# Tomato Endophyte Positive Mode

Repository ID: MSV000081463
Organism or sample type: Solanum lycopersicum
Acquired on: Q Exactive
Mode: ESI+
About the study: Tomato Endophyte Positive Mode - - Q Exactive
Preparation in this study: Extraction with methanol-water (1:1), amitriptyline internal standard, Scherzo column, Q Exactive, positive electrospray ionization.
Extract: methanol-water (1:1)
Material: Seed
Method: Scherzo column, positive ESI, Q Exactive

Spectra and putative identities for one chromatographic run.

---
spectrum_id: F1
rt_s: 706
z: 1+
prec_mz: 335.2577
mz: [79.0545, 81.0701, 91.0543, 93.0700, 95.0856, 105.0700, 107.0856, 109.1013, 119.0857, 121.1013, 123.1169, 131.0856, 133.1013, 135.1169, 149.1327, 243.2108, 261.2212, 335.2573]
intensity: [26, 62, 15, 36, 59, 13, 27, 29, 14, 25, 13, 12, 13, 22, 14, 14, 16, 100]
annotation: ["C6H7+", "C6H9+", "C7H7+", "C7H9+", "C7H11+", "C8H9+", "C8H11+", "C8H13+", "C9H11+", "C9H13+", "C9H15+", "C10H11+", "C10H13+", "C10H15+", "C11H17+", "C18H27+ (loss of C3H8O3)", "C18H29O+ (loss of C3H6O2)", "C21H35O3+ (precursor)"]
Annotation: Ion formula C21H35O3+; adduct and structure open.

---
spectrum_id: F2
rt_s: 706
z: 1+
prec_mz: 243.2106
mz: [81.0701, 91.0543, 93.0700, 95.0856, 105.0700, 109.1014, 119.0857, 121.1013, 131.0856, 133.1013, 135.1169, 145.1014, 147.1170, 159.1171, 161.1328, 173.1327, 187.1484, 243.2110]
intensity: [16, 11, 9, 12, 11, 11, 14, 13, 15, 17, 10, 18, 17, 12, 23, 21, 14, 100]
annotation: ["C6H9+", "C7H7+", "C7H9+", "C7H11+", "C8H9+", "C8H13+", "C9H11+", "C9H13+", "C10H11+", "C10H13+", "C10H15+", "C11H13+ (loss of C7H14)", "C11H15+ (loss of C7H12)", "C12H15+ (loss of C6H12)", "C12H17+ (loss of C6H10)", "C13H17+ (loss of C5H10)", "C14H19+ (loss of C4H8)", "C18H27+ (precursor)"]
Annotation: Ion formula C18H27+; adduct and structure open.

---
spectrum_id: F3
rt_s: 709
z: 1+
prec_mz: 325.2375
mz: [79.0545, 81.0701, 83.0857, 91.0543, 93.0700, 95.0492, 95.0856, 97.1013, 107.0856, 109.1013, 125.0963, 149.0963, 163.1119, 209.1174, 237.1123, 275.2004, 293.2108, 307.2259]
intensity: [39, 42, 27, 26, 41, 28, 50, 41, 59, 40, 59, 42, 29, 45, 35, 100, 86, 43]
annotation: ["C6H7+", "C6H9+", "C6H11+", "C7H7+", "C7H9+", "C6H7O+", "C7H11+", "C7H13+", "C8H11+", "C8H13+", "C8H13O+", "C10H13O+", "C11H15O+", null, null, "C18H27O2+ (loss of CH6O2)", "C18H29O3+ (loss of CH4O)", "C19H31O3+ (loss of H2O)"]
Annotation: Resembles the [M+H-H2O]+ spectrum of FA 18:2;O3 (m/z 311.2217); the precursor differs by +CH2. 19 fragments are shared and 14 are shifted. Ion formula C19H33O4+. The formula is firmer than the structure.

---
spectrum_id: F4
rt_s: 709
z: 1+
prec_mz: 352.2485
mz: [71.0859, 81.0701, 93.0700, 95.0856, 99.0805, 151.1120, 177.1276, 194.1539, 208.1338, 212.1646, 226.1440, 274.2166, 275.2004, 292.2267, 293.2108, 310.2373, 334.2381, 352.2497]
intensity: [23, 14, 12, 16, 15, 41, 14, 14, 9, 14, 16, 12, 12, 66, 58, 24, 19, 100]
annotation: ["C5H11+", "C6H9+", "C7H9+", "C7H11+", "C6H11O+", "C10H15O+", "C12H17O+", "C12H20NO+", "C12H18NO2+", "C12H22NO2+", "C12H20NO3+", "C18H28NO+ (loss of C2H6O3)", "C18H27O2+ (loss of C2H7NO2)", "C18H30NO2+ (loss of C2H4O2)", "C18H29O3+ (loss of C2H5NO)", "C18H32NO3+ (loss of C2H2O)", "C20H32NO3+ (loss of H2O)", "C20H34NO4+ (precursor)"]
Annotation: Ion formula C20H34NO4+; adduct and structure open.

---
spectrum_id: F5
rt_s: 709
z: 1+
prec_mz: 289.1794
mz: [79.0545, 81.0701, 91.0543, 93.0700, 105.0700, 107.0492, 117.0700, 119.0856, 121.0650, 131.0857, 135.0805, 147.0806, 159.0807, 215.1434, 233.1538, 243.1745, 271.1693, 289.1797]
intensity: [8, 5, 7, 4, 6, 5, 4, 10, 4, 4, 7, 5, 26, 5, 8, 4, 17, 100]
annotation: ["C6H7+", "C6H9+", "C7H7+", "C7H9+", "C8H9+", "C7H7O+", "C9H9+", "C9H11+", "C8H9O+", "C10H11+", "C9H11O+", "C10H11O+", "C11H11O+", "C15H19O+ (loss of C3H6O2)", "C15H21O2+ (loss of C3H4O)", "C17H23O+ (loss of CH2O2)", "C18H23O2+ (loss of H2O)", "C18H25O3+ (precursor)"]
Annotation: Ion formula C18H25O3+; adduct and structure open.

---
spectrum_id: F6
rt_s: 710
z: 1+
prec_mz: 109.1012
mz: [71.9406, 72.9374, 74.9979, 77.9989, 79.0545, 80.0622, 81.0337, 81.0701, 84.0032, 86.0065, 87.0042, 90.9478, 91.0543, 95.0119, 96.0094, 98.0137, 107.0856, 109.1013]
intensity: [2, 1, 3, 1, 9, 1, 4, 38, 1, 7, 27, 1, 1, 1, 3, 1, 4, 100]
annotation: [null, null, null, null, "C6H7+ (loss of C2H6)", null, null, "C6H9+ (loss of C2H4)", null, null, null, null, null, null, null, null, null, "C8H13+ (precursor)"]
Annotation: Ion formula C8H13+; adduct and structure open.

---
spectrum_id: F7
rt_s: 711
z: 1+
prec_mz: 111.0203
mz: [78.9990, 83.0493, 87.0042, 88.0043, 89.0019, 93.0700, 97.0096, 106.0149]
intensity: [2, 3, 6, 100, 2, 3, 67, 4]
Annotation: Not annotated.

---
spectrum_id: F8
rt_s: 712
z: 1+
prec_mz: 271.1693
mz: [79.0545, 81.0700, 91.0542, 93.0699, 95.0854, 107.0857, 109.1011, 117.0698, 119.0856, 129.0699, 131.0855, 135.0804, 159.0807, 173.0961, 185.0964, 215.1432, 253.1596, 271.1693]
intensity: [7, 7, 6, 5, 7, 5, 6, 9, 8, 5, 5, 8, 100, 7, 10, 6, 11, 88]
annotation: ["C6H7+", "C6H9+", "C7H7+", "C7H9+", "C7H11+", "C8H11+", "C8H13+", "C9H9+", "C9H11+", "C10H9+", "C10H11+", "C9H11O+", "C11H11O+", "C12H13O+ (loss of C6H10O)", "C13H13O+ (loss of C5H10O)", "C15H19O+ (loss of C3H4O)", "C18H21O+ (loss of H2O)", "C18H23O2+ (precursor)"]
Annotation: Ion formula C18H23O2+; adduct and structure open. Co-elutes with F5, which gives this ion as a fragment: possibly formed in the source.

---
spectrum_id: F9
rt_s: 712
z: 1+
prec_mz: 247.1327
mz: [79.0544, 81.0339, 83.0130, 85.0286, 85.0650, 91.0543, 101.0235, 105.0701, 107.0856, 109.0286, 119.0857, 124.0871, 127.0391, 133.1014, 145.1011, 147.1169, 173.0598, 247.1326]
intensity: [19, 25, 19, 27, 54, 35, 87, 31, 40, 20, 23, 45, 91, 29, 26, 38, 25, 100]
annotation: ["C6H7+", "C5H5O+", "C4H3O2+", "C4H5O2+", "C5H9O+", "C7H7+", "C4H5O3+", "C8H9+", "C8H11+", "C6H5O2+", "C9H11+", null, "C6H7O3+", "C10H13+", "C11H13+", "C11H15+", "C11H9O2+ (loss of C4H10O)", "C15H19O3+ (precursor)"]
Annotation: Ion formula C15H19O3+; adduct and structure open.

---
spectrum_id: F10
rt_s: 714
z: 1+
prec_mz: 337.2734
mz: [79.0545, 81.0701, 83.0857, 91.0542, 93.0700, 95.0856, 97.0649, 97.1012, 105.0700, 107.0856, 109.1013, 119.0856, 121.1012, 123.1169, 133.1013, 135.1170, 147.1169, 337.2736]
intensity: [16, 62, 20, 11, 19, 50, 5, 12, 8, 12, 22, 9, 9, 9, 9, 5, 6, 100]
annotation: ["C6H7+", "C6H9+", "C6H11+", "C7H7+", "C7H9+", "C7H11+", "C6H9O+", "C7H13+", "C8H9+", "C8H11+", "C8H13+", "C9H11+", "C9H13+", "C9H15+", "C10H13+", "C10H15+", "C11H15+", "C21H37O3+ (precursor)"]
Annotation: Ion formula C21H37O3+; adduct and structure open. Possibly formed in the source.

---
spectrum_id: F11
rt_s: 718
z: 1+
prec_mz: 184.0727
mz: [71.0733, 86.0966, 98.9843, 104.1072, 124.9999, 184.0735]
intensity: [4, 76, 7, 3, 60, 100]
annotation: [null, "C5H12N+ (loss of H3PO4)", "H4O4P+ (loss of C5H11N)", null, "C2H6O4P+ (loss of C3H9N)", "C5H15NO4P+ (precursor)"]
Annotation: Ion formula C5H15NO4P+; adduct and structure open. Possibly formed in the source.

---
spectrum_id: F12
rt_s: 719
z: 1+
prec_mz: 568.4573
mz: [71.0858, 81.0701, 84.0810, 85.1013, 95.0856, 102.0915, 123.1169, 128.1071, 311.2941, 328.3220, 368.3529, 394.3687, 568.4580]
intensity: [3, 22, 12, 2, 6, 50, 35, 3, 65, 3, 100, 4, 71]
annotation: [null, "C6H9+", "C5H10N+", null, "C7H11+", "C5H12NO+", "C9H15+", null, "C20H39O2+", null, "C23H46NO2+", null, "C33H62NO6+ (precursor)"]
Annotation: Ion formula C33H62NO6+; adduct and structure open. Class: Fatty Acyls.

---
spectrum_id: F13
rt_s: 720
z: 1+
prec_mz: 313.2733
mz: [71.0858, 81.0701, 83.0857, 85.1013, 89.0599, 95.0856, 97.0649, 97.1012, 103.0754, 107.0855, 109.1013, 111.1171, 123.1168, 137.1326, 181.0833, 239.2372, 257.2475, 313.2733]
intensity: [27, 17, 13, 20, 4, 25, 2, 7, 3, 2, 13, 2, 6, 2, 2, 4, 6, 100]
annotation: ["C5H11+", "C6H9+", "C6H11+", "C6H13+", null, "C7H11+", "C6H9O+", "C7H13+", "C5H11O2+", "C8H11+", "C8H13+", "C8H15+", "C9H15+", "C10H17+", null, "C16H31O+ (loss of C3H6O2)", "C16H33O2+ (loss of C3H4O)", "C19H37O3+ (precursor)"]
Annotation: Ion formula C19H37O3+; adduct and structure open. Class: Glycerolipids.

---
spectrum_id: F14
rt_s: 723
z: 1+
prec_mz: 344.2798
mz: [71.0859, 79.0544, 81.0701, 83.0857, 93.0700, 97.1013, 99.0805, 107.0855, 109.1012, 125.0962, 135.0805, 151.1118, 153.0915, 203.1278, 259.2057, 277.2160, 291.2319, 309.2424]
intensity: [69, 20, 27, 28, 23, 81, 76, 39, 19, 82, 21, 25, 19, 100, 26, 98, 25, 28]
annotation: ["C5H11+", "C6H7+", "C6H9+", "C6H11+", "C7H9+", "C7H13+", "C6H11O+", "C8H11+", "C8H13+", "C8H13O+", "C9H11O+", "C10H15O+", "C9H13O2+", "C10H19O4+", "C18H27O+ (loss of CH11NO3)", "C18H29O2+ (loss of CH9NO2)", "C19H31O2+ (loss of 2 H2O + NH3)", "C19H33O3+ (loss of H2O + NH3)"]
Annotation: Ion formula C19H38NO4+; adduct and structure open. Class: Fatty Acyls.

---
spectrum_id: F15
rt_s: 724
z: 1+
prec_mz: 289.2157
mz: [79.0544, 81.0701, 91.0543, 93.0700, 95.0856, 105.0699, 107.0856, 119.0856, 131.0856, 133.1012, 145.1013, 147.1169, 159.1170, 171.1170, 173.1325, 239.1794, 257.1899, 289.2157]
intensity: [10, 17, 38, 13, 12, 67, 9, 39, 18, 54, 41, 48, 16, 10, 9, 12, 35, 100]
annotation: ["C6H7+", "C6H9+", "C7H7+", "C7H9+", "C7H11+", "C8H9+", "C8H11+", "C9H11+", "C10H11+", "C10H13+", "C11H13+", "C11H15+", "C12H15+", "C13H15+", "C13H17+", "C18H23+ (loss of CH6O2)", "C18H25O+ (loss of CH4O)", "C19H29O2+ (precursor)"]
Annotation: Ion formula C19H29O2+; adduct and structure open.

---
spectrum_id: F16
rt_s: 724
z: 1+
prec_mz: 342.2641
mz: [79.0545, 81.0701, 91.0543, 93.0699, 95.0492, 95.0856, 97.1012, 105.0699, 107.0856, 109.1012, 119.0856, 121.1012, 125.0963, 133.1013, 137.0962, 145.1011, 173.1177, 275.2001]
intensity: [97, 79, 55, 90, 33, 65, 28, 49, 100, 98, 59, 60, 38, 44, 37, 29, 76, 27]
annotation: ["C6H7+", "C6H9+", "C7H7+", "C7H9+", "C6H7O+", "C7H11+", "C7H13+", "C8H9+", "C8H11+", "C8H13+", "C9H11+", "C9H13+", "C8H13O+", "C10H13+", "C9H13O+", "C11H13+", "C9H17O3+", "C18H27O2+ (loss of CH9NO2)"]
Annotation: Likely formula C19H32O4 ([M+NH4]+, ion C19H36NO4+).

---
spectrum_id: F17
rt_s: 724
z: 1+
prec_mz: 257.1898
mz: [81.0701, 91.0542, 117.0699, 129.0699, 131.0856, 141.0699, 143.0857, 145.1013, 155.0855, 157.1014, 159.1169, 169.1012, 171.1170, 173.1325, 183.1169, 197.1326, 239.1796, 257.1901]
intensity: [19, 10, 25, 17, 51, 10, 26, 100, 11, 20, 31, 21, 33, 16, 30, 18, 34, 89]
annotation: ["C6H9+", "C7H7+", "C9H9+", "C10H9+", "C10H11+", "C11H9+", "C11H11+", "C11H13+", "C12H11+", "C12H13+", "C12H15+ (loss of C6H10O)", "C13H13+ (loss of C5H12O)", "C13H15+ (loss of C5H10O)", "C13H17+ (loss of C5H8O)", "C14H15+ (loss of C4H10O)", "C15H17+ (loss of C3H8O)", "C18H23+ (loss of H2O)", "C18H25O+ (precursor)"]
Annotation: Ion formula C18H25O+; adduct and structure open. May be an in-source fragment of F15.

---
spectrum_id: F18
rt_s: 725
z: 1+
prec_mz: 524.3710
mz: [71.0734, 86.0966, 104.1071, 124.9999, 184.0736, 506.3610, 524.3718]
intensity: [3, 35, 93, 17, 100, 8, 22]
annotation: [null, "C5H12N+", "C5H14NO+", "C2H6O4P+", "C5H15NO4P+", "C26H53NO6P+ (loss of H2O)", "C26H55NO7P+ (precursor)"]
Annotation: Lipid: LPC 18:0 (C26H54NO7P, [M+H]+).

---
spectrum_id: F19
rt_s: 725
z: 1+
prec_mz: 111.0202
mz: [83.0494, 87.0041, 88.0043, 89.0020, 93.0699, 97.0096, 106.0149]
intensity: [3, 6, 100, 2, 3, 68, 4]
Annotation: No annotation.

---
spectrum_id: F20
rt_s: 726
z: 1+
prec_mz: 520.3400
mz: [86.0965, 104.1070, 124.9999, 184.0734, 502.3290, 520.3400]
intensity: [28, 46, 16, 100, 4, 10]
annotation: ["C5H12N+", "C5H14NO+", "C2H6O4P+", "C5H15NO4P+", "C26H49NO6P+ (loss of H2O)", "C26H51NO7P+ (precursor)"]
Annotation: lysophosphatidylcholine; LPC 18:2; C26H50NO7P; [M+H]+.

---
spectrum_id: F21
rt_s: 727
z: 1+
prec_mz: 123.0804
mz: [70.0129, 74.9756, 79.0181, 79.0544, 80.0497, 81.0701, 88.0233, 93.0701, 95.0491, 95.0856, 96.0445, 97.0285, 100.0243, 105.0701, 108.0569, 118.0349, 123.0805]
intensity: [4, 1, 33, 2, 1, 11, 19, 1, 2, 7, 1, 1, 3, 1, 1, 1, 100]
annotation: [null, null, "C5H3O+ (loss of C3H8)", "C6H7+ (loss of C2H4O)", null, "C6H9+ (loss of C2H2O)", null, null, "C6H7O+ (loss of C2H4)", "C7H11+ (loss of CO)", null, null, null, "C8H9+ (loss of H2O)", null, null, "C8H11O+ (precursor)"]
Annotation: Likely formula C8H10O ([M+H]+, ion C8H11O+).
Possible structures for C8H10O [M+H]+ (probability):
4-Ethylphenol, CCc1ccc(O)cc1 (0.13)
1-Phenylethanol, CC(O)c1ccccc1 (0.05)
2-Methylbenzyl alcohol, Cc1ccccc1CO (0.04)
2,6-Xylenol, Cc1cccc(C)c1O (0.03)
something else (0.75)

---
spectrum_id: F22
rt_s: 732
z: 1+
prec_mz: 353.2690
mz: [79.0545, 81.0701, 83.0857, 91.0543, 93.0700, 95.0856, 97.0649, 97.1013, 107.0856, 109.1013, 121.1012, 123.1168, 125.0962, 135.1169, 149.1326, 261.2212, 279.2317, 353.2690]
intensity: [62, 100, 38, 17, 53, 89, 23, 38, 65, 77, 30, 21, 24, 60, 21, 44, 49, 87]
annotation: ["C6H7+", "C6H9+", "C6H11+", "C7H7+", "C7H9+", "C7H11+", "C6H9O+", "C7H13+", "C8H11+", "C8H13+", "C9H13+", "C9H15+", "C8H13O+", "C10H15+", "C11H17+", "C18H29O+ (loss of C3H8O3)", "C18H31O2+ (loss of C3H6O2)", "C21H37O4+ (precursor)"]
Annotation: Ion formula C21H37O4+; adduct and structure open.

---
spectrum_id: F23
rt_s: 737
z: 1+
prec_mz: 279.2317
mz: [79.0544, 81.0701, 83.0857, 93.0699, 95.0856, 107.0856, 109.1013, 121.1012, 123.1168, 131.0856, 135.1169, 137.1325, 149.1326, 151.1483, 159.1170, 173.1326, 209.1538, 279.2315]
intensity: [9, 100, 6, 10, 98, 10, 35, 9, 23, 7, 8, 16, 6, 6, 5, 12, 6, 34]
annotation: ["C6H7+", "C6H9+", "C6H11+", "C7H9+", "C7H11+", "C8H11+", "C8H13+", "C9H13+", "C9H15+", "C10H11+", "C10H15+", "C10H17+", "C11H17+", "C11H19+", null, null, "C13H21O2+ (loss of C5H10)", "C18H31O2+ (precursor)"]
Annotation: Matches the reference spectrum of FA 18:3: C18H30O2, ion [M+H]+. Compound class: fatty acid.

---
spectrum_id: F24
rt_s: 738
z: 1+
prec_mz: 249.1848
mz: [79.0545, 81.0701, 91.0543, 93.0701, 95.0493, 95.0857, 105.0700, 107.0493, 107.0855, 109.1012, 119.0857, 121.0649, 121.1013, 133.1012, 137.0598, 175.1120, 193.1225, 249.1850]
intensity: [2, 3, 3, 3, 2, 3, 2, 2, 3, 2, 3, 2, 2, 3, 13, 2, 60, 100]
annotation: ["C6H7+", "C6H9+", "C7H7+", "C7H9+", null, "C7H11+", null, null, "C8H11+", "C8H13+", "C9H11+", null, null, "C10H13+", "C8H9O2+", null, "C12H17O2+ (loss of C4H8)", "C16H25O2+ (precursor)"]
Annotation: Likely formula C16H24O2 ([M+H]+, ion C16H25O2+).

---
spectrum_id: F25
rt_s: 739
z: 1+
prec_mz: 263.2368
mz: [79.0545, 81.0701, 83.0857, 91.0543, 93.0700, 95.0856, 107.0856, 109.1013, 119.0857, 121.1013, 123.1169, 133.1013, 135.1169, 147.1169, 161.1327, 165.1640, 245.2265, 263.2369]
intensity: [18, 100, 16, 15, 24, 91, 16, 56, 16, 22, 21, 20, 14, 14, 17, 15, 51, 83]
annotation: ["C6H7+", "C6H9+", "C6H11+", "C7H7+", "C7H9+", "C7H11+", "C8H11+", "C8H13+", "C9H11+", "C9H13+", "C9H15+", "C10H13+", "C10H15+", "C11H15+", "C12H17+", "C12H21+ (loss of C6H10O)", "C18H29+ (loss of H2O)", "C18H31O+ (precursor)"]
Annotation: Ion formula C18H31O+; adduct and structure open. Class: Fatty Acyls.

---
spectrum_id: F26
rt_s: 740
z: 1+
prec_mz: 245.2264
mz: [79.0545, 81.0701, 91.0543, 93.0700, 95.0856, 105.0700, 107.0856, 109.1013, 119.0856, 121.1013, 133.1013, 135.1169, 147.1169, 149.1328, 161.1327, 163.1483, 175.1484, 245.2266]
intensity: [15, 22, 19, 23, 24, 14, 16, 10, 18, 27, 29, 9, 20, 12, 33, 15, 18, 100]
annotation: ["C6H7+", "C6H9+", "C7H7+", "C7H9+", "C7H11+", "C8H9+", "C8H11+", "C8H13+", "C9H11+", "C9H13+", "C10H13+", "C10H15+", "C11H15+ (loss of C7H14)", "C11H17+ (loss of C7H12)", "C12H17+ (loss of C6H12)", "C12H19+ (loss of C6H10)", "C13H19+ (loss of C5H10)", "C18H29+ (precursor)"]
Annotation: Ion formula C18H29+; adduct and structure open.

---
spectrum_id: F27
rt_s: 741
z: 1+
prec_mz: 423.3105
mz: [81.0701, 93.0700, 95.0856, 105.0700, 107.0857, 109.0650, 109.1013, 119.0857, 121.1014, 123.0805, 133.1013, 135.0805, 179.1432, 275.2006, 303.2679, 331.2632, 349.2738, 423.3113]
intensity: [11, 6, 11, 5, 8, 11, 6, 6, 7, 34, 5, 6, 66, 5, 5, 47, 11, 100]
annotation: ["C6H9+", "C7H9+", "C7H11+", "C8H9+", "C8H11+", "C7H9O+", "C8H13+", "C9H11+", "C9H13+", "C8H11O+", "C10H13+", "C9H11O+", "C12H19O+", "C18H27O2+", "C21H35O+", "C22H35O2+ (loss of C3H8O3)", "C22H37O3+ (loss of C3H6O2)", "C25H43O5+ (precursor)"]
Annotation: Ion formula C25H43O5+; adduct and structure open.

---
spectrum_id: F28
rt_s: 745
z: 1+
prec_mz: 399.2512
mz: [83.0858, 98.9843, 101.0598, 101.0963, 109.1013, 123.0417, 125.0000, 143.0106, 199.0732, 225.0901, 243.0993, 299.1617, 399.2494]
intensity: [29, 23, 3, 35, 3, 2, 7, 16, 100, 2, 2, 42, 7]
annotation: ["C6H11+", "H4O4P+", null, "C6H13O+", null, null, "C2H6O4P+", "C2H8O5P+", "C6H16O5P+", null, "C8H20O6P+", "C12H28O6P+", "C18H40O7P+ (precursor)"]
Annotation: Tentative: Tri(butoxyethyl)phosphate (C18H39O7P, [M+H]+), O(CCCC)CCOP(=O)(OCCOCCCC)OCCOCCCC, or a close isomer.

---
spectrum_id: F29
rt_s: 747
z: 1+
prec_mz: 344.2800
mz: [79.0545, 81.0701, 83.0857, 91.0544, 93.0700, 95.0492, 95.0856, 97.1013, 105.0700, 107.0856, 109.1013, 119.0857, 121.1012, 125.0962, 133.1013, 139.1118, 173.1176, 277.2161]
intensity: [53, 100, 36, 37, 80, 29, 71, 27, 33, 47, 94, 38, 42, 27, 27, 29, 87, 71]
annotation: ["C6H7+", "C6H9+", "C6H11+", "C7H7+", "C7H9+", "C6H7O+", "C7H11+", "C7H13+", "C8H9+", "C8H11+", "C8H13+", "C9H11+", "C9H13+", "C8H13O+", "C10H13+", "C9H15O+", "C9H17O3+", "C18H29O2+ (loss of CH9NO2)"]
Annotation: Likely formula C19H34O4 ([M+NH4]+, ion C19H38NO4+). Class: Fatty Acyls.
